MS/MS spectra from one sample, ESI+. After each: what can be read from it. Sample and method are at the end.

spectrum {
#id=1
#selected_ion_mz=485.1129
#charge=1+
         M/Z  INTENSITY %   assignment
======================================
    197.1312            2
    217.0895            2 C10H17O3S+
    223.0664            5
    224.0665            3
    225.0621            4
    227.0428            2
    229.0814            2
    297.0583            2
    297.0775            3
    298.0834            4
    299.0625            6
    300.0640            4
    301.0575            3
    339.0358            2
    358.0716            2
    375.1039            2
    388.8089            3
    485.1147          100 C23H21F3N2NaO3S+ precursor
}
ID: Ion formula C23H21F3N2NaO3S+; adduct and structure open. Another ion of the same compound would help confirm this. Observed at 9.1 min.

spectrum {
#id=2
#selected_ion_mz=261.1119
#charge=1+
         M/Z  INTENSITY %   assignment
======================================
    117.0260            4
    121.0653            6 C8H9O+ (loss of C7H8O3)
    147.0464            6
    164.0503            5
    175.0400           33 C10H7O3+ (loss of C5H10O)
    190.0284            8
    193.0470            5
    203.0369            6
    204.1128            5
    205.0494           44 C11H9O4+ (loss of C4H8)
    206.0545            6
    217.0503            6 C12H9O4+ (loss of C3H8)
    227.0736            5
    229.0482            5
    230.0459            5
    259.0439            6
    259.0964           21
    261.1128          100 C15H17O4+ precursor
}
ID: Ion formula C15H17O4+; adduct and structure open. Observed at 5.6 min.
Candidates for C15H16O4 [M+H]+, with the chance of each: 0.18 5-hydroxy-7-methoxy-6-(3-methylbut-2-enyl)chromen-2-one, COc1cc2oc(=O)ccc2c(O)c1CC=C(C)C; 0.82 something else

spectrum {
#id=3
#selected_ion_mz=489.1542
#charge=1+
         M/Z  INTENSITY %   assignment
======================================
    147.0448            3
    175.0403            9
    187.0391            6   C11H7O3+
    191.0342            4
    203.0351            4   C11H7O4+
    203.0707           61  C12H11O3+
    204.0727            6
    217.0855            2
    227.0716            2
    242.0822            1
    245.0810          100  C14H13O4+
    246.0858           14
    247.0854            2
    259.0983            3
    272.0603            3
    273.0665            2
    486.1465            2
    489.1494            2 C28H25O8+ precursor
}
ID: Ion formula C28H25O8+; adduct and structure open. Observed at 6.4 min.

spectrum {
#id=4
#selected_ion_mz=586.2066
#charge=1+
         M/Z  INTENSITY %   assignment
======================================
    258.0716            5
    272.0544            3
    273.0589           10  C11H13O8+
    274.0718           28 C14H12NO5+
    285.0646           52
    286.0706           35 C15H12NO5+
    287.0792           17
    288.0870            5 C15H14NO5+
    289.0896            5  C12H17O8+
    298.0606            6
    299.0681            3
    327.1127            3
    329.3963            3
    341.1259           20
    342.1327          100 C19H20NO5+
    343.1375           14
    487.3382            4
    586.2087           34 C33H32NO9+ precursor
}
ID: Likely formula C33H31NO9 ([M+H]+, ion C33H32NO9+). Observed at 6.8 min.

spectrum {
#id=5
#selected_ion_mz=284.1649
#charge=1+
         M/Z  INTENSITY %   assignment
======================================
    167.0737            9
    168.0793           20 C12H10N+ (loss of C6H12O2)
    180.0815           25 C13H10N+ (loss of C5H12O2)
    181.0882          100
    182.0930           11
    183.1038           12
    194.0982            8
    195.1010            9
    196.1125           80 C14H14N+ (loss of C4H8O2)
    197.1130           19
    208.1142           13
    209.0832            7
    224.1086           34 C15H14NO+ (loss of C3H8O)
    238.1599           22 C17H20N+ (loss of CH2O2)
    248.1438           11 C18H18N+ (loss of 2 H2O)
    266.1551           97 C18H20NO+ (loss of H2O)
    267.1565           24
    284.1672           14 C18H22NO2+ precursor
}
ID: Likely formula C18H21NO2 ([M+H]+, ion C18H22NO2+). Observed at 5.7 min.

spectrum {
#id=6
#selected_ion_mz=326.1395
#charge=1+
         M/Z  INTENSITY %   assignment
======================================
     83.0510            2
    199.0638            1
    200.0701            2 C12H10NO2+ (loss of C7H10O2)
    207.1373            1
    214.0829            2
    224.0750            1
    228.0667           10 C13H10NO3+ (loss of C6H10O)
    242.0826           13 C14H12NO3+ (loss of C5H8O)
    256.0619            5 C14H10NO4+ (loss of C5H10)
    257.0623            1
    268.0611           11 C15H10NO4+ (loss of C4H10)
    270.0775           44 C15H12NO4+ (loss of C4H8)
    271.0793            6
    272.0808            1
    282.0825            1
    285.1112            1
    311.1135            3
    326.1395          100 C19H20NO4+ precursor
}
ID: Likely formula C19H19NO4 ([M+H]+, ion C19H20NO4+). Observed at 5.7 min.
Candidates for C19H19NO4 [M+H]+, with the chance of each: 0.06 Glycocitrine-I, CC(C)=CCc1c(O)cc(O)c2c(=O)c3cccc(O)c3n(C)c12; 0.05 Buxifoliadine C, COc1cc2[nH]c3c(O)cccc3c(=O)c2c(O)c1CC=C(C)C; 0.89 something else

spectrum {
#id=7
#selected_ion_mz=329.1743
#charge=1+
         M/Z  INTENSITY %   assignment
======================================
    149.0591           10 C9H9O2+ (loss of C11H16O2)
    161.0626            9
    187.0385           26 C11H7O3+ (loss of C9H18O)
    189.0571           32
    214.0613            9
    217.0498           91 C12H9O4+ (loss of C8H16)
    218.0538           19
    227.0331            9
    239.0706           21
    241.0534           12
    253.0883            9
    271.1029           16
    273.1120          100 C16H17O4+ (loss of C4H8)
    274.1189           13
    285.1026           10
    297.1153           32
    327.1598           82
    329.1724           55 C20H25O4+ precursor
}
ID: Likely formula C20H24O4 ([M+H]+, ion C20H25O4+). Observed at 7.6 min.

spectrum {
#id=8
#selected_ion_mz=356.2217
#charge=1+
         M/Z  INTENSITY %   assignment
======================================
     86.0238            2
     91.0528            2
    121.0657            5     C8H9O+
    135.0440           81    C8H7O2+
    136.0484            3
    159.0365            2
    178.0874            8 C10H12NO2+ (loss of C12H18O)
    194.0801           34 C10H12NO3+ (loss of C12H18)
    195.0840            5
    195.1094            2
    218.0630            2
    278.0772            2
    284.0484            2
    298.0652            2
    324.0886            4
    339.1148            2
    354.1334           23
    356.2217          100 C22H30NO3+ precursor
}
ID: Ion formula C22H30NO3+; adduct and structure open. Observed at 6.9 min.

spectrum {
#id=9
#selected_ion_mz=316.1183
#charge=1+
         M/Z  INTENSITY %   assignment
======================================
     92.0526            3
    105.0377            4
    135.1160            3
    149.0593           27 C9H9O2+ (loss of C8H9NO3)
    186.0549            4
    187.0609            3
    215.0561            6
    243.0538            4
    244.0589            3
    256.0660            3
    258.0495            3
    258.0785           19
    272.0946            5
    284.0597           19
    286.0721          100 C15H12NO5+ (loss of C2H6)
    287.0734           14
    301.0931           13
    316.1183           99 C17H18NO5+ precursor
}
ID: Likely formula C17H17NO5 ([M+H]+, ion C17H18NO5+). Observed at 6.0 min.

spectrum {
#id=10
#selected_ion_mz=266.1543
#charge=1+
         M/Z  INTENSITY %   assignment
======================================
    131.0506           13
    167.0748            7
    168.0798           11 C12H10N+ (loss of C6H10O)
    180.0797           13 C13H10N+ (loss of C5H10O)
    181.0892           56
    182.0929            8
    183.1053            5
    184.1138            8
    194.0964            8 C14H12N+ (loss of C4H8O)
    196.1106           48 C14H14N+ (loss of C4H6O)
    197.1166            6
    209.0825            4
    222.1298            4
    224.1072           30 C15H14NO+ (loss of C3H6)
    225.1082            5
    238.1571           16 C17H20N+ (loss of CO)
    239.1629            5
    266.1535          100 C18H20NO+ precursor
}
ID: Ion formula C18H20NO+; adduct and structure open. Observed at 5.9 min.

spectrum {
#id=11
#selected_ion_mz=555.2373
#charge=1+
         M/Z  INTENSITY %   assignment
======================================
    175.0381            9   C10H7O3+
    189.0563           10
    203.0350            8   C11H7O4+
    229.0870            5  C14H13O3+
    243.1020           22  C15H15O3+
    245.0811          100  C14H13O4+
    246.0861           12
    253.0861            9  C16H13O3+
    257.0785           35  C15H13O4+
    271.0981           12  C16H15O4+
    313.1414           56  C19H21O4+
    314.1476           21
    432.1180            6
    487.1774           97 C29H27O7+ (loss of C5H8)
    488.1786           30
    499.1767           31 C30H27O7+ (loss of C4H8)
    500.1822           13
    555.2368           32 C34H35O7+ precursor
}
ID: Likely formula C34H34O7 ([M+H]+, ion C34H35O7+). Observed at 9.6 min.

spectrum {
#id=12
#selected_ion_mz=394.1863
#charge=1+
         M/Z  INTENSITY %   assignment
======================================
    177.0510            3
    205.0486           10 C11H9O4+ (loss of C9H19NO3)
    214.0635            3
    217.0515            7
    221.0448            4
    233.0463            4
    233.0788            3
    242.0599            7
    245.0828            4
    257.0812           92
    258.0824           11
    275.0915           82 C15H15O5+ (loss of C5H13NO2)
    276.0959           12
    359.1496           91 C20H23O6+ (loss of H2O + NH3)
    360.1534           17
    361.1458            3
    377.1600          100 C20H25O7+ (loss of NH3)
    378.1598           14
}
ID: Likely formula C20H24O7 ([M+NH4]+, ion C20H28NO7+). Observed at 6.4 min.
Candidates for C20H24O7 [M+NH4]+, with the chance of each: 0.06 Grandmarin isovalerate, COc1cc2c(c3oc(=O)ccc13)C(O)C(OC(=O)CC(C)C)C(C)(C)O2; 0.04 COc1ccc2ccc(=O)oc2c1C1OC1C(C)(O)COC(=O)CC(C)C; 0.90 something else

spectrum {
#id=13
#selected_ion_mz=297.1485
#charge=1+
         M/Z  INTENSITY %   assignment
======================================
    143.0852            4 C11H11+ (loss of C8H10O3)
    155.1061            3 C9H15O2+ (loss of C10H6O)
    159.0432            4 C10H7O2+ (loss of C9H14O)
    167.0841            6 C13H11+ (loss of C6H10O3)
    185.0939            3
    187.0778            2
    195.0779            5
    198.0680            2
    199.0688            3
    200.0804            3
    213.0552            3 C13H9O3+ (loss of C6H12)
    213.0882            3
    223.0748           13 C15H11O2+ (loss of C4H10O)
    226.0603            3
    241.0864           72 C15H13O3+ (loss of C4H8)
    242.0907            8
    279.2241            3
    297.1485          100 C19H21O3+ precursor
}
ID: Ion formula C19H21O3+; adduct and structure open. Observed at 7.9 min.

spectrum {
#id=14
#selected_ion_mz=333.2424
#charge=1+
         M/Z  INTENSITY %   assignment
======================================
     81.0710           15      C6H9+
     93.0710            3      C7H9+
     95.0854            8     C7H11+
    109.0636            3     C7H9O+
    109.1018           11     C8H13+
    121.1011            5     C9H13+
    123.1166           12     C9H15+
    135.1169            3 C10H15+ (loss of C11H18O3)
    137.1329            5 C10H17+ (loss of C11H16O3)
    149.0594            9 C9H9O2+ (loss of C12H24O)
    161.1298            3
    199.1472            3 C15H19+ (loss of C6H14O3)
    241.1924            3
    263.1612            3
    290.2583            3
    315.1450            3
    315.2309            6 C21H31O2+ (loss of H2O)
    333.2418          100 C21H33O3+ precursor
}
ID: Ion formula C21H33O3+; adduct and structure open. Observed at 9.1 min.

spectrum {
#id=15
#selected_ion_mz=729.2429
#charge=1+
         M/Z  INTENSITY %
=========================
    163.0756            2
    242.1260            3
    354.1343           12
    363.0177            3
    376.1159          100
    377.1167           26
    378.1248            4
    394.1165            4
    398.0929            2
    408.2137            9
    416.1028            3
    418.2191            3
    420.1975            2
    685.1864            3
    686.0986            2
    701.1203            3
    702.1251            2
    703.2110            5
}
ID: Ion formula C40H38N2NaO10+; adduct and structure open. Observed at 6.6 min.

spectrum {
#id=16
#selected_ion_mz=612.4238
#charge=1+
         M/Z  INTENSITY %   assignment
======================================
    135.1166            3    C10H15+
    147.1177            3    C11H15+
    159.1171            4    C12H15+
    161.1334            3    C12H17+
    173.1331            3    C13H17+
    185.1334            2    C14H17+
    187.0402            5   C11H7O3+
    201.1626            3    C15H21+
    243.1036            2
    295.2410            5    C22H31+
    299.1650           10  C19H23O3+
    358.2368            2 C22H32NO3+
    492.3472            3 C32H46NO3+ (loss of C5H12O3)
    493.3483            2
    509.3137            3
    510.3575            5 C32H48NO4+ (loss of C5H10O2)
    594.4174            5 C37H56NO5+ (loss of H2O)
    612.4249          100 C37H58NO6+ precursor
}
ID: Ion formula C37H58NO6+; adduct and structure open. Observed at 7.3 min.

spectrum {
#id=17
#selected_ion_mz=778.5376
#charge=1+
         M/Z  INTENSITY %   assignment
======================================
    120.0736            4
    167.0403            3
    180.8708            4
    184.0426            4
    184.0738          100
    185.0752            4
    186.0826            6
    196.0072            3
    218.0701            5
    250.1588            4   C18H20N+
    255.1048            3
    318.0083            3
    337.1779            7
    345.2510            3
    426.7828            4
    515.7988            5
    646.5746            4
    778.5408           46 C44H77NO8P+ precursor
}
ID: phosphatidylcholine; PC 36:6; C44H76NO8P; [M+H]+. Sum composition; the individual chains are not resolved. Observed at 11.9 min.

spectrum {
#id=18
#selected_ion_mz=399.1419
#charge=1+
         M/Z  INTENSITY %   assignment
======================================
    173.0606            6   C11H9O2+
    177.0558            6   C10H9O3+
    202.0353            7
    205.0489            9 C11H9O4+ (loss of C9H15NaO3)
    233.0812           67 C13H13O4+ (loss of C7H11NaO3)
    234.0838           18
    273.0840            8
    275.0906           13
    289.0930            8
    297.0723          100 C15H14NaO5+ (loss of C5H10O2)
    298.0802           12
    315.0833           97
    316.0799            9
    338.1030            7
    361.8439            7
    385.1275           11 C19H22NaO7+ (loss of CH2)
    397.2677            7
    399.1408           89 C20H24NaO7+ precursor
}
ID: Likely formula C20H24O7 ([M+Na]+, ion C20H24NaO7+). Observed at 6.5 min.

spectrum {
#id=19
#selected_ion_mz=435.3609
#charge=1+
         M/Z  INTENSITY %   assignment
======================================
     98.0554            8
     98.9846          100     H4O4P+
    113.1298           21
    130.9968            7
    162.1344            9
    175.0678            7
    184.8852            9
    233.0762           11
    241.8882            9
    252.8753            7
    274.0979            7
    296.8664            7
    319.0992            9
    344.1049            8
    358.1185            7
    358.7831            8
    387.3606            9
    435.3630            8 C24H52O4P+ precursor
}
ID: Ion formula C24H52O4P+; adduct and structure open. Class: Organic phosphoric acids and derivatives. Observed at 12.3 min.
Candidates for C24H51O4P [M+H]+, with the chance of each: 0.24 Tris(2-ethylhexyl)phosphate, CCCCC(CC)COP(=O)(OCC(CC)CCCC)OCC(CC)CCCC; 0.03 trioctyl phosphate, CCCCCCCCOP(=O)(OCCCCCCCC)OCCCCCCCC; 0.73 something else

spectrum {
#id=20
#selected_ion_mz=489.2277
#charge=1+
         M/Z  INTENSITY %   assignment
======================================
     95.0502            5     C6H7O+
    131.0505            6
    177.0510            5
    188.0695            5
    189.0558           56   C11H9O3+
    190.0599            6
    203.0705           39  C12H11O3+
    229.0847           15  C14H13O3+
    244.0591           19
    244.1310           22
    245.0810           34  C14H13O4+
    245.1175          100  C15H17O3+
    246.0818            5
    246.1297            5
    259.0972           15  C15H15O4+
    272.0569           36
    273.0680            6
    471.1516            9
}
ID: Ion formula C30H33O6+; adduct and structure open. Observed at 6.4 min.

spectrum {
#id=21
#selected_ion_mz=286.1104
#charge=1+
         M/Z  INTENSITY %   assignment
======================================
    117.0708            2 C9H9+ (loss of C7H7NO4)
    189.0509            2
    214.0823            2
    228.0657            8 C13H10NO3+ (loss of C3H6O)
    229.0669            2
    241.0772            4
    242.0827            6 C14H12NO3+ (loss of C2H4O)
    243.0895            9
    249.9874            2
    255.0579            2
    264.0975            2
    270.0776           17 C15H12NO4+ (loss of CH4)
    271.0832           32
    272.0868            5
    273.0663            2
    277.9980            3
    282.1031            3
    286.1080          100 C16H16NO4+ precursor
}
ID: Likely formula C16H15NO4 ([M+H]+, ion C16H16NO4+). Observed at 6.3 min.

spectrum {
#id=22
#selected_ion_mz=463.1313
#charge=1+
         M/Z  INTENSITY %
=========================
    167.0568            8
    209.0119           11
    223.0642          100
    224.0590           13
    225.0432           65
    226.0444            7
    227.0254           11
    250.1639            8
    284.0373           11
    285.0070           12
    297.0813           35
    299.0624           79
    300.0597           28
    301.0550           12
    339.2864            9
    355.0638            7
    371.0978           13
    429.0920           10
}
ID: Ion formula C23H22F3N2O3S+; adduct and structure open. Observed at 9.1 min.

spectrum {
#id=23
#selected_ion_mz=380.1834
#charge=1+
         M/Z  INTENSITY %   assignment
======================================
    129.8304            3
    151.0202            2
    167.0790            2
    172.0791            4
    224.0725            2
    224.1061           17
    226.0872           19 C14H12NO2+ (loss of C7H15NaO2)
    239.1200            2
    241.1128            7
    253.1226            2
    256.1349           75 C16H18NO2+ (loss of C5H9NaO2)
    257.1369            6
    264.1313            2
    278.1113            8
    292.9753            2
    316.9995            2
    363.3237            2
    380.1839          100 C21H27NNaO4+ precursor
}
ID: Likely formula C21H27NO4 ([M+Na]+, ion C21H27NNaO4+). Observed at 7.5 min.

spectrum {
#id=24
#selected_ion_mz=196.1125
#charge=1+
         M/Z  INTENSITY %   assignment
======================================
     89.0617            1
    133.0837            1
    152.0631            1
    153.0668            1
    154.0727            2
    161.0372            2
    167.0739            3
    168.0832            2
    170.0430            4
    173.8263            1
    180.0804           18 C13H10N+ (loss of CH4)
    181.0887          100
    182.0531            1
    182.0931           15
    193.0545            2
    196.1120           95 C14H14N+ precursor
}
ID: Likely formula C14H13N ([M+H]+, ion C14H14N+). Observed at 5.9 min.

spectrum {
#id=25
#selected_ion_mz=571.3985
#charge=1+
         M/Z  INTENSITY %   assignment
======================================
    119.0879           11
    121.1028           11
    135.1187           11
    147.1171            7    C11H15+
    173.1339           11
    175.1504            8
    187.1479            9    C14H19+
    189.1674           10
    295.2432            7    C22H31+
    363.2669           10   C26H35O+
    381.2784           25 C26H37O2+ (loss of C9H18O4)
    433.3129           12
    434.3170            7
    451.3240           31 C30H43O3+ (loss of C5H12O3)
    469.3319           16 C30H45O4+ (loss of C5H10O2)
    483.3468           14 C31H47O4+ (loss of C4H8O2)
    553.3881           21 C35H53O5+ (loss of H2O)
    571.3973          100 C35H55O6+ precursor
}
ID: Ion formula C35H55O6+; adduct and structure open. Observed at 7.3 min.

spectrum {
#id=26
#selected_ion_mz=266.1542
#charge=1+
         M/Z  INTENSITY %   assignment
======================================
    139.9908            6
    155.0746            6
    163.1287            6
    168.0807           22 C12H10N+ (loss of C6H10O)
    180.0809           20 C13H10N+ (loss of C5H10O)
    181.0894          100
    182.0948            9
    183.1029           12
    194.0944           14 C14H12N+ (loss of C4H8O)
    196.1130           74 C14H14N+ (loss of C4H6O)
    197.1152            6
    208.1103            7 C15H14N+ (loss of C3H6O)
    218.0992            9
    233.1275            7
    234.1345            7
    238.1534            6
    248.1411           10 C18H18N+ (loss of H2O)
    266.1548           99 C18H20NO+ precursor
}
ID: Ion formula C18H20NO+; adduct and structure open. Observed at 7.1 min.

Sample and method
Source: Citrus sinensis
Acquired on: maXis 4G
Study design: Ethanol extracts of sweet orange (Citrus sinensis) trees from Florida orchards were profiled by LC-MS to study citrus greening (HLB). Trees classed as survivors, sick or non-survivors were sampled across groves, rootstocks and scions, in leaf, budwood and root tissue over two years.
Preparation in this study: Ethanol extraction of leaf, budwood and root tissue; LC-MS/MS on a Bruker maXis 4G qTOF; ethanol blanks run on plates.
Health: Sick
Extract: ethanol
Genotype: rootstock Swingle
Disease rating: 4.5
Setting: orchard grove
Material: Roots
Strain: Valencia scion
Data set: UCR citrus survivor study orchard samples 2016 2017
